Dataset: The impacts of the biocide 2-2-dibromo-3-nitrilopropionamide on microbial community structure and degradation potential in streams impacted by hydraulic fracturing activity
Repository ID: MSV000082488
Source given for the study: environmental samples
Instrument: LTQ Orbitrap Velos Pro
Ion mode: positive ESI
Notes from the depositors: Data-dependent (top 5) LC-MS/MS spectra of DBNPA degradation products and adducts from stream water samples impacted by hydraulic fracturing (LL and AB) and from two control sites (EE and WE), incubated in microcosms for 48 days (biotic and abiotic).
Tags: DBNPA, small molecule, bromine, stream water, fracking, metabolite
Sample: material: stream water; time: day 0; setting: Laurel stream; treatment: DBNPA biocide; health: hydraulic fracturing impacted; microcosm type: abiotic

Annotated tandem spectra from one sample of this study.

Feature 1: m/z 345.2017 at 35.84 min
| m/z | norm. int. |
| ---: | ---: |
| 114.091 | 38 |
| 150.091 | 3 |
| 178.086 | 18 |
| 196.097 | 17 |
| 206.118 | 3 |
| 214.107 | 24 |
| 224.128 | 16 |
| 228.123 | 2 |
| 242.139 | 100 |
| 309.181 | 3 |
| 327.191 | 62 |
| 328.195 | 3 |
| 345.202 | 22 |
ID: Likely formula C16H28N2O6 ([M+H]+, ion C16H29N2O6+). Confidence 0.95.
Assigned peaks: 345.202 precursor; 327.191 C16H27N2O5+ (H2O lost); 242.139 C12H20NO4+ (C4H9NO2 lost); 224.128 C12H18NO3+ (C4H11NO3 lost); 214.107 C10H16NO4+ (C6H13NO2 lost); 196.097 C10H14NO3+ (C6H15NO3 lost); 178.086 C10H12NO2+ (C6H17NO4 lost); 114.091 C6H12NO+

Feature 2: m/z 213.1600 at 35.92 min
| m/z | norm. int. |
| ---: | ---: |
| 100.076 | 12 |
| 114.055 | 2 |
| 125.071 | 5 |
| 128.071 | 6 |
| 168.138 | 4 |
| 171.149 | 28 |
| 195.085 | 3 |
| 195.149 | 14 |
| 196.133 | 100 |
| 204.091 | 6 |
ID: The ion is C11H21N2O2+. Confidence 0.99.
Assigned peaks: 196.133 C11H18NO2+ (NH3 lost); 195.149 C11H19N2O+ (H2O lost); 171.149 C9H19N2O+ (C2H2O lost); 168.138 C10H18NO+ (CH3NO lost); 128.071 C6H10NO2+ (C5H11N lost); 125.071 C6H9N2O+ (C5H12O lost); 100.076 C5H10NO+ (C6H11NO lost)

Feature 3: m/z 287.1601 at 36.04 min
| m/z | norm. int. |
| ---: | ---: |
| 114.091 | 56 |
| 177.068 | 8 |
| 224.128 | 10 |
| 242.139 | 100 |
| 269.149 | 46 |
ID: Ion formula probably C13H23N2O5+. Confidence 0.81.
Assigned peaks: 269.149 C13H21N2O4+ (H2O lost); 242.139 C12H20NO4+ (CH3NO lost); 224.128 C12H18NO3+ (CH5NO2 lost); 114.091 C6H12NO+ (C7H11NO4 lost)

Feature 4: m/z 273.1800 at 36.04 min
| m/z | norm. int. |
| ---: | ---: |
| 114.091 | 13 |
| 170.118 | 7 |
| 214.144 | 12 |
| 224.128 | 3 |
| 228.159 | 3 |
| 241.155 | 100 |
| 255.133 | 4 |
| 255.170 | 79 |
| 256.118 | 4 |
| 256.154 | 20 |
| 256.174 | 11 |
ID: Likely formula C13H24N2O4 ([M+H]+, ion C13H25N2O4+). Confidence 0.87.
Assigned peaks: 256.154 C13H22NO4+ (NH3 lost); 255.170 C13H23N2O3+ (H2O lost); 241.155 C12H21N2O3+ (CH4O lost); 214.144 C11H20NO3+ (C2H5NO lost); 170.118 C9H16NO2+ (C4H9NO2 lost); 114.091 C6H12NO+ (C7H13NO3 lost)

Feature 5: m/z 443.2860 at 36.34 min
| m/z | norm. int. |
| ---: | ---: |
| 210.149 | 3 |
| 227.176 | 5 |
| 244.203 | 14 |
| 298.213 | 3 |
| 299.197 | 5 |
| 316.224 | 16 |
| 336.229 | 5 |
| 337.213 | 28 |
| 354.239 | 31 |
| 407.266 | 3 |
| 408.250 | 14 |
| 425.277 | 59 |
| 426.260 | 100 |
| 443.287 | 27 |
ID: Likely formula C21H38N4O6 ([M+H]+, ion C21H39N4O6+). Confidence 0.99.
Assigned peaks: 443.287 precursor; 426.260 C21H36N3O6+ (NH3 lost); 425.277 C21H37N4O5+ (H2O lost); 408.250 C21H34N3O5+ (H2O + NH3 lost); 354.239 C18H32N3O4+ (C3H7NO2 lost); 337.213 C18H29N2O4+ (C3H10N2O2 lost); 336.229 C18H30N3O3+ (C3H9NO3 lost); 316.224 C15H30N3O4+ (C6H9NO2 lost); 299.197 C15H27N2O4+ (C6H12N2O2 lost); 244.203 C12H26N3O2+ (C9H13NO4 lost); 227.176 C12H23N2O2+

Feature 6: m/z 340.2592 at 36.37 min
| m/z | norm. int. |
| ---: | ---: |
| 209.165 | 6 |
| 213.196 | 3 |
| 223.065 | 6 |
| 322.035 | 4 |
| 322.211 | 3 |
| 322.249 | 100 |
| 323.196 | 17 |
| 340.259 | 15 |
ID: Likely formula C18H33N3O3 ([M+H]+, ion C18H34N3O3+). Class: Lactams. Confidence 0.91.
Assigned peaks: 340.259 precursor; 322.249 C18H32N3O2+ (H2O lost); 209.165 C12H21N2O+ (C6H13NO2 lost)
Candidates for C18H33N3O3 [M+H]+, with the chance of each: O=C1CCCCCNC(=O)CCCCC(=O)NCCCCCCN1 (in silico) (0.18); O=C1CCCCCNC(=O)CCCCCNC(=O)CCCCCN1 (0.16); not listed (0.66)

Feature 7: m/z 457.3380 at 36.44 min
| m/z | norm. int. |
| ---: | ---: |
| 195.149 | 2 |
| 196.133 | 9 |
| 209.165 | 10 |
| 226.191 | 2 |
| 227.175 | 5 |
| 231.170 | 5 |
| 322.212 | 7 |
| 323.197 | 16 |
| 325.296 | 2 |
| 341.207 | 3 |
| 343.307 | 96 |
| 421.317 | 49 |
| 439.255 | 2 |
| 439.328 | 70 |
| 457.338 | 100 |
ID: Likely formula C23H44N4O5 ([M+H]+, ion C23H45N4O5+). Confidence 0.98.
Assigned peaks: 457.338 precursor; 439.328 C23H43N4O4+ (H2O lost); 421.317 C23H41N4O3+ (2 H2O lost); 343.307 C18H39N4O2+ (C5H6O3 lost); 231.170 C11H23N2O3+; 227.175 C12H23N2O2+; 209.165 C12H21N2O+; 196.133 C11H18NO2+

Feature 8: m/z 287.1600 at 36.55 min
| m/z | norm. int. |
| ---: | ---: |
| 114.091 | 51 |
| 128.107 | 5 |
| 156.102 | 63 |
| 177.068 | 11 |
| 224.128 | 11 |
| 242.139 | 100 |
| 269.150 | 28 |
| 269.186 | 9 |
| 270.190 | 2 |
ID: Ion formula probably C13H23N2O5+. Confidence 0.81.
Assigned peaks: 269.150 C13H21N2O4+ (H2O lost); 242.139 C12H20NO4+ (CH3NO lost); 224.128 C12H18NO3+ (CH5NO2 lost); 156.102 C8H14NO2+ (C5H9NO3 lost); 128.107 C7H14NO+ (C6H9NO4 lost); 114.091 C6H12NO+ (C7H11NO4 lost)

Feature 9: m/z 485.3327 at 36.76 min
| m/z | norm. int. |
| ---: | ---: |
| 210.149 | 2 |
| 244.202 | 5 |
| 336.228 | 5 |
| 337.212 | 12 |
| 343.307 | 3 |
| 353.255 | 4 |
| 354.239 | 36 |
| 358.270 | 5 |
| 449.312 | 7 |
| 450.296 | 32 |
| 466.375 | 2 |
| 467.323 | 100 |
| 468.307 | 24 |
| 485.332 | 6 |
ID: Likely formula C24H44N4O6 ([M+H]+, ion C24H45N4O6+). Confidence 0.95.
Assigned peaks: 485.332 precursor; 468.307 C24H42N3O6+ (NH3 lost); 467.323 C24H43N4O5+ (H2O lost); 450.296 C24H40N3O5+ (H2O + NH3 lost); 449.312 C24H41N4O4+ (2 H2O lost); 358.270 C18H36N3O4+ (C6H9NO2 lost); 354.239 C18H32N3O4+ (C6H13NO2 lost); 353.255 C18H33N4O3+ (C6H12O3 lost); 337.212 C18H29N2O4+ (C6H16N2O2 lost); 336.228 C18H30N3O3+ (C6H15NO3 lost); 244.202 C12H26N3O2+

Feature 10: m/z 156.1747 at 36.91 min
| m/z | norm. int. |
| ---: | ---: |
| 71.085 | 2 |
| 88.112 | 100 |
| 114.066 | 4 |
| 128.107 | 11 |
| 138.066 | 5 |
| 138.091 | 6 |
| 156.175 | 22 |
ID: The ion is C10H22N+. Confidence 0.98.
Assigned peaks: 156.175 precursor; 88.112 C5H14N+ (C5H8 lost)

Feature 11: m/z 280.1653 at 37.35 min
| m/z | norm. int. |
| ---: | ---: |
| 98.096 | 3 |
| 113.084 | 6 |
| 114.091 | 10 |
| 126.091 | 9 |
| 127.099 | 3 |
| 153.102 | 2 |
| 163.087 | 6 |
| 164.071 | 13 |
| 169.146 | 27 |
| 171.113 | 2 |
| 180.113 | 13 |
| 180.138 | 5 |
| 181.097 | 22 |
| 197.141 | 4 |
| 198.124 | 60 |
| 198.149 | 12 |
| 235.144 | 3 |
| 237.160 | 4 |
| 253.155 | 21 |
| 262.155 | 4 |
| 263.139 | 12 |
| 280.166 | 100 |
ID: The ion is C14H22N3O3+. Confidence 0.99.
Assigned peaks: 280.166 precursor; 263.139 C14H19N2O3+ (NH3 lost); 262.155 C14H20N3O2+ (H2O lost); 253.155 C13H21N2O3+ (HCN lost); 237.160 C13H21N2O2+ (HNCO lost); 235.144 C13H19N2O2+ (CH3NO lost); 198.149 C11H20NO2+ (C3H2N2O lost); 198.124 C9H16N3O2+ (C5H6O lost); 181.097 C9H13N2O2+ (C5H9NO lost); 180.138 C11H18NO+ (C3H4N2O2 lost); 180.113 C9H14N3O+ (C5H8O2 lost); 164.071 C9H10NO2+ (C5H12N2O lost); 163.087 C9H11N2O+ (C5H11NO2 lost); 126.091 C7H12NO+ (C7H10N2O2 lost); 114.091 C6H12NO+ (C8H10N2O2 lost); 98.096 C6H12N+ (C8H10N2O3 lost)

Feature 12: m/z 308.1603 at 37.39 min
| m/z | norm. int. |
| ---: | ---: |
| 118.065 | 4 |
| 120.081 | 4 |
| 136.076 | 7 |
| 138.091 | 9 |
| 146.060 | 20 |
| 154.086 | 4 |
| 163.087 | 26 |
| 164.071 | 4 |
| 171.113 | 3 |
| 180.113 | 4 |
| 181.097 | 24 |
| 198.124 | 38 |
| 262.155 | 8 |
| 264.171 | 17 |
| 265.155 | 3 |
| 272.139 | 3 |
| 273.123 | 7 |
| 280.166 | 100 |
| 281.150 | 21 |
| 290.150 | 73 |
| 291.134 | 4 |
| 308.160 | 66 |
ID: The ion is C15H22N3O4+. Confidence 0.99.
Assigned peaks: 308.160 precursor; 290.150 C15H20N3O3+ (H2O lost); 281.150 C14H21N2O4+ (HCN lost); 280.166 C14H22N3O3+ (CO lost); 273.123 C15H17N2O3+ (H2O + NH3 lost); 264.171 C14H22N3O2+ (CO2 lost); 262.155 C14H20N3O2+ (CH2O2 lost); 198.124 C9H16N3O2+ (C6H6O2 lost); 181.097 C9H13N2O2+ (C6H9NO2 lost); 164.071 C9H10NO2+ (C6H12N2O2 lost); 163.087 C9H11N2O+ (C6H11NO3 lost); 146.060 C9H8NO+ (C6H14N2O3 lost); 138.091 C8H12NO+ (C7H10N2O3 lost); 136.076 C8H10NO+ (C7H12N2O3 lost)
